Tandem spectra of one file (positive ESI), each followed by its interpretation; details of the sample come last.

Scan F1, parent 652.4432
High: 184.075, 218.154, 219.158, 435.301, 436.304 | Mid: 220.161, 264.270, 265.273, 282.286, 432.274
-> Not annotated. Retention time: 419 s.

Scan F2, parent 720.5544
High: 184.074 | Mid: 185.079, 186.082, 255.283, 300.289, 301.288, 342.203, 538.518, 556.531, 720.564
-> Lipid: PC 31:0 (C39H78NO8P, [M+H]+). Retention time: 430 s.
Fragment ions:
- 720.564 precursor
- 556.531 C34H70NO4+
- 342.203 C14H33NO6P+
- 301.288 C22H37+
- 300.289 C18H38NO2+
- 184.074 C5H15NO4P+

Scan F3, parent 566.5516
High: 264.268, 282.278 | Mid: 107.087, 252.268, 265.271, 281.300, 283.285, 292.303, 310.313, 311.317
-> ceramide; Cer 18:1;O2/18:0; C36H71NO3; [M+H]+. Retention time: 448 s.
Fragment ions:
- 310.313 C20H40NO+
- 292.303 C20H38N+
- 282.278 C18H36NO+
- 264.268 C18H34N+
- 252.268 C17H34N+
- 107.087 C8H11+

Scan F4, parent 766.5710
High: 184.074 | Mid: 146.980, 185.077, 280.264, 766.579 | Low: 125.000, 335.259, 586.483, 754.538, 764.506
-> The ion is C44H81NO7P+. Class: Glycerophospholipids. Retention time: 476 s.
Fragment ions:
- 766.579 precursor
- 586.483 C37H64NO4+
- 335.259 C21H35O3+
- 280.264 C18H34NO+
- 184.074 C5H15NO4P+
- 125.000 C2H6O4P+

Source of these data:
Source: Mus musculus
MS platform: impact
Study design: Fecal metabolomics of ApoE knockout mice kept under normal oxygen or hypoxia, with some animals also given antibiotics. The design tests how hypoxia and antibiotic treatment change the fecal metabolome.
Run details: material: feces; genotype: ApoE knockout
Project: ApoE-Knockout Mice Hypoxia Antibiotics
Repository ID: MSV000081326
